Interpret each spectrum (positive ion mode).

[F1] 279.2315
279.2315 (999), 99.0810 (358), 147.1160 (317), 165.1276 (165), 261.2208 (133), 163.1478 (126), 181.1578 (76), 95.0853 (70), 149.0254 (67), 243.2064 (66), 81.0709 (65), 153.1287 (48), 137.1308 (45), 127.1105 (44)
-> The ion is C18H31O2+. (p = 1.00). Observed at 375 s.
Peak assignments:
95.0853: C7H11+
99.0810: C6H11O+
147.1160: C11H15+
163.1478: C12H19+
165.1276: C11H17O+
181.1578: C12H21O+
261.2208: C18H29O+
279.2315: precursor

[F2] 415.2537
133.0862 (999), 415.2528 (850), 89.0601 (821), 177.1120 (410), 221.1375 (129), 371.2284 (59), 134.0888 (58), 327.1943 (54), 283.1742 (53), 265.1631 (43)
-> Putatively Nonaethylene glycol (C18H38O10, [M+H]+): OCCOCCOCCOCCOCCOCCOCCOCCOCCO. Observed at 158 s.
Peak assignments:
89.0601: C4H9O2+ from *CCOCCO
133.0862: C6H13O3+ from *CCOCCOCCO
177.1120: C8H17O4+ from *CCOCCOCCOCCO
221.1375: C10H21O5+ from *CCOCCOCCOCCOCCO
265.1631: C12H25O6+ from *CCOCCOCCOCCOCCOCCO
283.1742: C12H27O7+ from *OCCOCCOCCOCCOCCOCCO
371.2284: C16H35O9+
415.2528: precursor

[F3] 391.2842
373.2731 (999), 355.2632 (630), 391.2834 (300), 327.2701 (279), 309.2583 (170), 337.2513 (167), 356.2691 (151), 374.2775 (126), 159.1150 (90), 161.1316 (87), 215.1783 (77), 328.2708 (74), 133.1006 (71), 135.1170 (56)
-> The ion is C24H39O4+. Likely class: Steroids and steroid derivatives. (p = 1.00). Observed at 294 s.
Peak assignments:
133.1006: C10H13+
135.1170: C10H15+
161.1316: C12H17+
215.1783: C16H23+
309.2583: C23H33+
337.2513: C24H33O+
355.2632: C24H35O2+
373.2731: C24H37O3+
391.2834: precursor

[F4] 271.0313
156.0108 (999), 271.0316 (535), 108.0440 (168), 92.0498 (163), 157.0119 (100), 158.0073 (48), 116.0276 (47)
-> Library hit: sulfamethizole; C9H10N4O2S2; [M+H]+; Cc1nnc(NS(=O)(=O)c2ccc(N)cc2)s1. Class: Benzenoids / Benzene and substituted derivatives. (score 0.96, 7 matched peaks). Observed at 149 s.
Peak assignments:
92.0498: C6H6N+ from *c1ccc(N)cc1
108.0440: C6H6NO+
116.0276: C3H6N3S+
156.0108: C6H6NO2S+ from *S(=O)(=O)c1ccc(N)cc1
271.0316: precursor

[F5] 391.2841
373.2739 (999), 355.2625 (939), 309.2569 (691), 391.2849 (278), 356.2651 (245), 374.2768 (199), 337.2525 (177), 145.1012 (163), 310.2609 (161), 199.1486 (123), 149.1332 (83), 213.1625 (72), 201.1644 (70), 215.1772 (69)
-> Level 3: C24H38O4 | [M+H]+ | 12-Ketolithocholic acid or isomer | CC(CCC(=O)O)C1CCC2C3CCC4CC(O)CCC4(C)C3CC(=O)C12C. Observed at 305 s.
Peak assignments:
145.1012: C11H13+
149.1332: C11H17+
199.1486: C15H19+
201.1644: C15H21+
309.2569: C23H33+
337.2525: C24H33O+
355.2625: C24H35O2+
373.2739: C24H37O3+
391.2849: precursor

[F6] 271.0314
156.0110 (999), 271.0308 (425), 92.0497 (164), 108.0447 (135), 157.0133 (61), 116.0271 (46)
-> [M+H]+ of sulfamethizole (C9H10N4O2S2); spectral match. O=S(=O)(Nc1nnc(C)s1)c1ccc(N)cc1 No standard was run, so an isomer is possible. Belongs to Benzenoids / Benzene and substituted derivatives. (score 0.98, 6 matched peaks). Observed at 150 s.
Peak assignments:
92.0497: C6H6N+ from *c1ccc(N)cc1
108.0447: C6H6NO+
116.0271: C3H6N3S+
156.0110: C6H6NO2S+ from *S(=O)(=O)c1ccc(N)cc1
271.0308: precursor

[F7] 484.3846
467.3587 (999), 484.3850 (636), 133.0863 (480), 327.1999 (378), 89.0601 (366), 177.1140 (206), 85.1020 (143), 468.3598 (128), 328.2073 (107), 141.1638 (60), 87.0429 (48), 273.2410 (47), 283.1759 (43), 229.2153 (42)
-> The ion is C24H54NO8+. Likely class: Organooxygen compounds. (p = 0.99). Observed at 353 s.
Peak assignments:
85.1020: C6H13+
89.0601: C4H9O2+
133.0863: C6H13O3+
141.1638: C10H21+
177.1140: C11H15NO+•
229.2153: C14H29O2+
283.1759: C12H27O7+
327.1999: C14H31O8+
467.3587: C24H51O8+
484.3850: precursor

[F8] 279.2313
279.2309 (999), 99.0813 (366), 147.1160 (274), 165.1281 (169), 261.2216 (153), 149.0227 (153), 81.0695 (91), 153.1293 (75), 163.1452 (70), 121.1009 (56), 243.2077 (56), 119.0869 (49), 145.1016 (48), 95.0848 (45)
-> The ion is C18H31O2+. (p = 0.99). Observed at 374 s.
Peak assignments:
81.0695: C6H9+
95.0848: C7H11+
99.0813: C6H11O+
121.1009: C9H13+
145.1016: C11H13+
147.1160: C11H15+
165.1281: C11H17O+
261.2216: C18H29O+
279.2309: precursor

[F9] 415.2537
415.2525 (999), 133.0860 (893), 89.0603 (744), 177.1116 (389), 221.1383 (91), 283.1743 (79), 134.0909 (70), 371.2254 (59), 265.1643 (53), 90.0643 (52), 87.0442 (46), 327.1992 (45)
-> [M+H]+ of Nonaethylene glycol (C18H38O10); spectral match. OCCOCCOCCOCCOCCOCCOCCOCCOCCO. Observed at 156 s.
Peak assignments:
87.0442: C4H7O2+
89.0603: C4H9O2+ from *CCOCCO
133.0860: C6H13O3+ from *CCOCCOCCO
177.1116: C8H17O4+ from *CCOCCOCCOCCO
221.1383: C10H21O5+ from *CCOCCOCCOCCOCCO
265.1643: C12H25O6+ from *CCOCCOCCOCCOCCOCCO
283.1743: C12H27O7+ from *OCCOCCOCCOCCOCCOCCO
371.2254: C16H35O9+
415.2525: precursor

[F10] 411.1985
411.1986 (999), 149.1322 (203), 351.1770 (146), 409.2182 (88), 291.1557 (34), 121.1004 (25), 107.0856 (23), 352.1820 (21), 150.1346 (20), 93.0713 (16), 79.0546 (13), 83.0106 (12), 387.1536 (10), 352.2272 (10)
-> Ion C19H32NaO8+, likely [M+Na]+ of C19H32O8; structure open. (p = 0.96). Observed at 314 s.
Peak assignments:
79.0546: C6H7+
83.0106: C2H4NaO2+
107.0856: C8H11+
121.1004: C9H13+
149.1322: C11H17+
291.1557: C15H24NaO4+
351.1770: C17H28NaO6+
411.1986: precursor

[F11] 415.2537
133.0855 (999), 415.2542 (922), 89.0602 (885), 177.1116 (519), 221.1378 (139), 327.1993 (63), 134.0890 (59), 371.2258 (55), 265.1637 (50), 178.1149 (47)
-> Putatively Nonaethylene glycol (C18H38O10, [M+H]+): OCCOCCOCCOCCOCCOCCOCCOCCOCCO A positional isomer or stereoisomer could give the same spectrum. Observed at 157 s.
Peak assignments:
89.0602: C4H9O2+ from *CCOCCO
133.0855: C6H13O3+ from *CCOCCOCCO
177.1116: C8H17O4+ from *CCOCCOCCOCCO
221.1378: C10H21O5+ from *CCOCCOCCOCCOCCO
265.1637: C12H25O6+ from *CCOCCOCCOCCOCCOCCO
371.2258: C16H35O9+
415.2542: precursor

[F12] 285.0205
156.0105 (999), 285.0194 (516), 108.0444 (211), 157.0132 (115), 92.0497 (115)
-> C10H9ClN4O2S, seen as [M+H]+; assigned to Sulfachloropyridazine, Nc1ccc(S(=O)(=O)Nc2ccc(Cl)nn2)cc1. (p = 0.91). Observed at 168 s.
Candidates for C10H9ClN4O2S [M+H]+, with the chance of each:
Sulfachloropyridazine, Nc1ccc(S(=O)(=O)Nc2ccc(Cl)nn2)cc1 91%
Sulfaclozine, Nc1ccc(S(=O)(=O)Nc2cncc(Cl)n2)cc1 4%
not listed 5%
Peak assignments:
92.0497: C6H6N+ from *c1ccc(N)cc1
108.0444: C6H6NO+
156.0105: C6H6NO2S+ from *S(=O)(=O)c1ccc(N)cc1
285.0194: precursor

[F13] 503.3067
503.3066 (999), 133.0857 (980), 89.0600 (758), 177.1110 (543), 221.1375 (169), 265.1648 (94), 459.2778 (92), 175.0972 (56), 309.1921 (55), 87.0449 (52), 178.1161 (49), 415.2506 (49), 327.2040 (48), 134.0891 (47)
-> [M+H]+, C22H46O12, C(COCCOCCOCCOCCOCCOCCO)OCCOCCOCCOCCO, undecaethylene glycol [level 2] No standard was run, so an isomer is possible. Class: Organic oxygen compounds > Organooxygen compounds. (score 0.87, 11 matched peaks). Observed at 170 s.
Peak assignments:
87.0449: C4H7O2+
89.0600: C4H9O2+ from *CCOCCO
133.0857: C6H13O3+ from *CCOCCOCCO
175.0972: C8H15O4+
221.1375: C10H21O5+ from *CCOCCOCCOCCOCCO
265.1648: C12H25O6+ from *CCOCCOCCOCCOCCOCCO
503.3066: precursor

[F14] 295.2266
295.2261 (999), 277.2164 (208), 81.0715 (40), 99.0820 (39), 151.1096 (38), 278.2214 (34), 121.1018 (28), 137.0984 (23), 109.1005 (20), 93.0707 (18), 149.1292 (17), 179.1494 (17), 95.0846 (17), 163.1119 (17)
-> The ion is C18H31O3+. (p = 1.00). Observed at 333 s.
Peak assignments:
93.0707: C7H9+
95.0846: C7H11+
109.1005: C8H13+
121.1018: C9H13+
163.1119: C11H15O+
277.2164: C18H29O2+
295.2261: precursor

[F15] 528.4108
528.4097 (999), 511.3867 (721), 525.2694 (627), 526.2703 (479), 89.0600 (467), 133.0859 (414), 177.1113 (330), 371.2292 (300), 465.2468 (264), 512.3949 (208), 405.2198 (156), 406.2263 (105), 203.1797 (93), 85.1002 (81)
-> Ion C26H58NO9+, likely [M+NH4]+ of C26H54O9; structure open. Likely class: Organooxygen compounds. (p = 0.99). Observed at 353 s.
Candidates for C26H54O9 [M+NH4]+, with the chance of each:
CCCCCCCCCCOCCOCCOCCOCCOCCOCCOCCOCCO 45%
CC(C)CCCCCCCOCCOCCOCCOCCOCCOCCOCCOCCO 5%
CCCCCC(CCC)COCCOCCOCCOCCOCCOCCOCCOCCO 4%
not listed 46%
Peak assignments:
85.1002: C6H13+
89.0600: C4H9O2+
133.0859: C6H13O3+
177.1113: C8H17O4+
203.1797: C15H23+
371.2292: C16H35O9+
511.3867: C26H55O9+
528.4097: precursor

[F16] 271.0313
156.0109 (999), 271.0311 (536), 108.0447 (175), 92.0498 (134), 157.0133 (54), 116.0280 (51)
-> sulfamethizole, C9H10N4O2S2, [M+H]+, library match (level 2). SMILES Cc1nnc(NS(=O)(=O)c2ccc(N)cc2)s1 Isomers are not excluded. Compound class: Benzene and substituted derivatives. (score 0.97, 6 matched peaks). Observed at 151 s.
Peak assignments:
92.0498: C6H6N+ from *c1ccc(N)cc1
108.0447: C6H6NO+
116.0280: C3H6N3S+
156.0109: C6H6NO2S+ from *S(=O)(=O)c1ccc(N)cc1
271.0311: precursor

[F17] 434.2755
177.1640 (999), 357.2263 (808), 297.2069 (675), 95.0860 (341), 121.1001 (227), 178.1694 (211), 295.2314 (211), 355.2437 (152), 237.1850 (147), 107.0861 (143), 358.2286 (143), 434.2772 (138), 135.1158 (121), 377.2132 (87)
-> Ion C21H40NO8+, likely [M+NH4]+ of C21H36O8; structure open. Likely class: Carboxylic acids and derivatives. (p = 0.96). Observed at 344 s.
Candidates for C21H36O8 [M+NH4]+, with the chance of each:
[7-acetyloxy-4,4-bis(3-acetyloxypropyl)heptyl] acetate, CC(=O)OCCCC(CCCOC(C)=O)(CCCOC(C)=O)CCCOC(C)=O 7%
[(2S,3S,4R)-2,3,4-triacetyloxytridecyl] acetate, CCCCCCCCCC(OC(C)=O)C(OC(C)=O)C(COC(C)=O)OC(C)=O 5%
not listed 88%
Peak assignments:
95.0860: C7H11+
107.0861: C8H11+
177.1640: C13H21+
237.1850: C15H25O2+
297.2069: C17H29O4+
357.2263: C19H33O6+
434.2772: precursor

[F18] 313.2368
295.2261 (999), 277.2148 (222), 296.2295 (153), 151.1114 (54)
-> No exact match. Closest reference: FA 18:3;O2 ([M+H]+ 311.2217), shifted by +2.0157 (+H2). Likely C18H32O4, observed as [M+H]+. Probably two more hydrogens (a reduced form); the site is not known. The formula is firmer than the structure. Observed at 332 s.
Peak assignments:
151.1114: C10H15O+
277.2148: C18H29O2+
295.2261: C18H31O3+

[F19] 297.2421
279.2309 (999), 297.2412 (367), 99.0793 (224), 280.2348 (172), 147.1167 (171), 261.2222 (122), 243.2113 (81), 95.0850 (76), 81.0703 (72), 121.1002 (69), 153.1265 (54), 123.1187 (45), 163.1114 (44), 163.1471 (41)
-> The ion is C18H33O3+. Likely class: Fatty Acyls. (p = 1.00). Observed at 315 s.
Peak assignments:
81.0703: C6H9+
95.0850: C7H11+
121.1002: C9H13+
147.1167: C11H15+
153.1265: C10H17O+
163.1114: C11H15O+
243.2113: C18H27+
261.2222: C18H29O+
279.2309: C18H31O2+
297.2412: precursor

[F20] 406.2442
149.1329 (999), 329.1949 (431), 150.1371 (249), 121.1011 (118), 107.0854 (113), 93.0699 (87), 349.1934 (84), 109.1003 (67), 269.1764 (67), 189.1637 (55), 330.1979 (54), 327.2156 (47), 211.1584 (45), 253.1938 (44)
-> Ion C19H36NO8+, likely [M+NH4]+ of C19H32O8; structure open. Likely class: Carboxylic acids and derivatives. (p = 0.95). Observed at 313 s.
Peak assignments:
93.0699: C7H9+
107.0854: C8H11+
109.1003: C8H13+
121.1011: C9H13+
149.1329: C11H17+
189.1637: C14H21+
327.2156: C18H31O5+
329.1949: C17H29O6+

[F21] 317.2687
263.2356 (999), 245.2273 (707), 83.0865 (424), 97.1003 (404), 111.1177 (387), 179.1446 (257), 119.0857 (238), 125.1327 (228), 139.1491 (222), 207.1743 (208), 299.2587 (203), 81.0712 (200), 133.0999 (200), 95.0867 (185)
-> Ion C18H37O4+, likely [M+H]+ of C18H36O4; structure open. Likely class: Fatty Acyls. (p = 0.97). Observed at 303 s.
Peak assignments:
83.0865: C6H11+
97.1003: C7H13+
111.1177: C8H15+
119.0857: C9H11+
125.1327: C9H17+
245.2273: C18H29+
263.2356: C18H31O+
299.2587: C18H35O3+

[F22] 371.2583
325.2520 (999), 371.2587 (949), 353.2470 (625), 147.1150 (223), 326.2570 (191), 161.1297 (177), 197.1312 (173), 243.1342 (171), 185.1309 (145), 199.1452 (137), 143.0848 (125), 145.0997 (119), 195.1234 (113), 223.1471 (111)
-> The ion is C24H35O3+. (p = 0.99). Observed at 308 s.
Peak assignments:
143.0848: C11H11+
223.1471: C17H19+
325.2520: C23H33O+
353.2470: C24H33O2+
371.2587: precursor

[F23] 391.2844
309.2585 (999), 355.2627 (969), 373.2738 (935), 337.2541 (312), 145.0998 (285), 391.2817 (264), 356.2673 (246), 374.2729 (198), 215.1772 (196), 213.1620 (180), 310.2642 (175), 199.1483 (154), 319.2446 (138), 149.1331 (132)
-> C24H38O4, [M+H]+: 12-Ketolithocholic acid or an isomer (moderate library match). CC(CCC(=O)O)C1CCC2C3CCC4CC(O)CCC4(C)C3CC(=O)C12C. Compound class: Lipids and lipid-like molecules / Steroids and steroid derivatives. Observed at 304 s.
Peak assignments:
149.1331: C11H17+
199.1483: C15H19+
309.2585: C23H33+
337.2541: C24H33O+
355.2627: C24H35O2+
373.2738: C24H37O3+
391.2817: precursor

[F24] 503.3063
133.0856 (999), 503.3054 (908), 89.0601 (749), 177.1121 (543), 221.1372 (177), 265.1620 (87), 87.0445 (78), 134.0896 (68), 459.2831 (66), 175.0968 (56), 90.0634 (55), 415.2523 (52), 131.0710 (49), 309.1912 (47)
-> Level 2: undecaethylene glycol | C22H46O12 | [M+H]+ | OCCOCCOCCOCCOCCOCCOCCOCCOCCOCCOCCO. Compound class: Organic oxygen compounds > Organooxygen compounds. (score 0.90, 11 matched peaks). Observed at 168 s.
Peak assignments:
87.0445: C4H7O2+
89.0601: C4H9O2+ from *CCOCCO
131.0710: C6H11O3+
133.0856: C6H13O3+ from *CCOCCOCCO
175.0968: C8H15O4+
177.1121: C8H17O4+ from *CCOCCOCCOCCO
221.1372: C10H21O5+ from *CCOCCOCCOCCOCCO
503.3054: precursor

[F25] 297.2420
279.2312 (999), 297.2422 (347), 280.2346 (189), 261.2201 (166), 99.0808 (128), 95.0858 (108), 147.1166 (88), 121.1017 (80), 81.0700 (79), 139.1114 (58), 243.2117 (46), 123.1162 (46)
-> The ion is C18H33O3+. Likely class: Fatty Acyls. (p = 1.00). Observed at 317 s.
Peak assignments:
81.0700: C6H9+
95.0858: C7H11+
99.0808: C6H11O+
121.1017: C9H13+
123.1162: C9H15+
139.1114: C9H15O+
147.1166: C11H15+
243.2117: C18H27+
261.2201: C18H29O+
279.2312: C18H31O2+
297.2422: precursor

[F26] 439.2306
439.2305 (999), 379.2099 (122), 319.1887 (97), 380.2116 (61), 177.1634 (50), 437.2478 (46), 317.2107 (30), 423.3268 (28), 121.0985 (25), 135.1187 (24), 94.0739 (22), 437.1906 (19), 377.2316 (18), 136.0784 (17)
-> Ion C21H36NaO8+, likely [M+Na]+ of C21H36O8; structure open. Likely class: Carboxylic acids and derivatives. (p = 0.94). Observed at 343 s.
Peak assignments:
177.1634: C13H21+
317.2107: C20H29O3+
377.2316: C20H34NaO5+
379.2099: C19H32NaO6+
439.2305: precursor

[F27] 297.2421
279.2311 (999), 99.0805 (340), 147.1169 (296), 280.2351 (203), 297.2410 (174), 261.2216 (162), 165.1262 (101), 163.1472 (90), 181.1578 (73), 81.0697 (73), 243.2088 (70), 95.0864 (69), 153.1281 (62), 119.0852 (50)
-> Ion C18H33O3+, likely [M+H]+ of C18H32O3; structure open. Likely class: Fatty Acyls. (p = 0.95). Observed at 374 s.
Peak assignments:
81.0697: C6H9+
95.0864: C7H11+
99.0805: C6H11O+
119.0852: C9H11+
147.1169: C11H15+
153.1281: C10H17O+
163.1472: C12H19+
181.1578: C12H21O+
261.2216: C18H29O+
279.2311: C18H31O2+
297.2410: precursor

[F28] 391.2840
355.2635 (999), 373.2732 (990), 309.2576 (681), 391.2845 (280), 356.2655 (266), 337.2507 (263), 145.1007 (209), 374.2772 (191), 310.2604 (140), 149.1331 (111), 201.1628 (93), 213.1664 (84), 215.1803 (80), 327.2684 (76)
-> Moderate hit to 12-Ketolithocholic acid, CC(CCC(=O)O)C1CCC2C3CCC4CC(O)CCC4(C)C3CC(=O)C12C; C24H38O4 as [M+H]+. The formula is firmer than the structure. (Steroids and steroid derivatives). Observed at 304 s.
Peak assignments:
145.1007: C11H13+
149.1331: C11H17+
201.1628: C15H21+
215.1803: C16H23+
309.2576: C23H33+
327.2684: C23H35O+
337.2507: C24H33O+
355.2635: C24H35O2+
373.2732: C24H37O3+
391.2845: precursor

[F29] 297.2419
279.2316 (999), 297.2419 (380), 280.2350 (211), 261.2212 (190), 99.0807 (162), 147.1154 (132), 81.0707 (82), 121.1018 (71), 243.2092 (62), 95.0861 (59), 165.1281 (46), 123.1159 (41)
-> The ion is C18H33O3+. (p = 1.00). Observed at 316 s.
Peak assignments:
81.0707: C6H9+
95.0861: C7H11+
99.0807: C6H11O+
121.1018: C9H13+
123.1159: C9H15+
165.1281: C11H17O+
261.2212: C18H29O+
279.2316: C18H31O2+
297.2419: precursor

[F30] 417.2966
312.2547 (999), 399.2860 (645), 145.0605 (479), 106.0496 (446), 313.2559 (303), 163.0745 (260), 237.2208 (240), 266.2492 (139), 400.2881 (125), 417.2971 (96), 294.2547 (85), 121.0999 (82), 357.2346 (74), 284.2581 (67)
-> Ion C21H41N2O6+, likely [M+H]+ of C21H40N2O6; structure open. Likely class: Carboxylic acids and derivatives. (p = 0.95). Observed at 339 s.
Candidates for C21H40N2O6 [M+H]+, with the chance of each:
CCCCCCCCCCCCCC(O)CC(=O)NCC(=O)NC(CO)C(=O)O (in silico) 20%
CC(C)CCCCCCCCCCC(O)CC(=O)NCC(=O)NC(CO)C(=O)O (in silico) 4%
not listed 76%
Peak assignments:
106.0496: C3H8NO3+
145.0605: C5H9N2O3+
163.0745: C10H11O2+
237.2208: C16H29O+
266.2492: C17H32NO+
284.2581: C17H34NO2+
312.2547: C18H34NO3+
399.2860: C21H39N2O5+
417.2971: precursor

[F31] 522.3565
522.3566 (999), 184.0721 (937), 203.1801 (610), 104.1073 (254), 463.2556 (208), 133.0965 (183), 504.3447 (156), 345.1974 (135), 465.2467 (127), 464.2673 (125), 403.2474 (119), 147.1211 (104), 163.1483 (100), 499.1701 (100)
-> Level 3: LPC 18:1 | C26H52NO7P | [M+H]+. The chain is known only by its carbons and double bonds. Observed at 361 s.
Peak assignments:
104.1073: C5H14NO+
163.1483: C12H19+
184.0721: C9H12O4+•
203.1801: C15H23+
504.3447: C26H51NO6P+
522.3566: precursor

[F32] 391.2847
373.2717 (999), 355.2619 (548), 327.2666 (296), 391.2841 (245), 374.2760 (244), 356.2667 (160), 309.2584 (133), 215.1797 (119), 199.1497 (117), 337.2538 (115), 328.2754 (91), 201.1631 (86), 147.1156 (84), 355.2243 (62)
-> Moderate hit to 12-Ketolithocholic acid, CC(CCC(=O)O)C1CCC2C3CCC4CC(O)CCC4(C)C3CC(=O)C12C; C24H38O4 as [M+H]+. The formula is firmer than the structure. The isomer 3a,7k-chenodeoxy-cholic-acid (CC(CCC(=O)O)C1CCC2C3C(=O)CC4CC(O)CCC4(C)C3CCC12C) fits about as well. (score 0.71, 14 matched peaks). Observed at 293 s.
Peak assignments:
201.1631: C15H21+
215.1797: C16H23+
309.2584: C23H33+
327.2666: C23H35O+
337.2538: C24H33O+
355.2619: C24H35O2+
373.2717: C24H37O3+
391.2841: precursor

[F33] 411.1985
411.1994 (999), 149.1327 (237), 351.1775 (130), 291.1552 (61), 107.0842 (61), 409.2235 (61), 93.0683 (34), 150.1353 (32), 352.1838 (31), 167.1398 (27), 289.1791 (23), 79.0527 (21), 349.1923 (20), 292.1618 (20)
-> Ion C19H32NaO8+, likely [M+Na]+ of C19H32O8; structure open. (p = 0.96). Observed at 315 s.
Peak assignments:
149.1327: C11H17+
167.1398: C9H20NaO+
289.1791: C18H25O3+
291.1552: C15H24NaO4+
351.1775: C17H28NaO6+
411.1994: precursor

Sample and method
Sample origin: Homo sapiens
Acquired on: maXis
Study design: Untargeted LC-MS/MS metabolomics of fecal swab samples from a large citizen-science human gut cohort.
Material: feces
Clinical group: healthy
Extract: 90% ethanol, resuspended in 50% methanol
Title: AmericanGut3K dataset
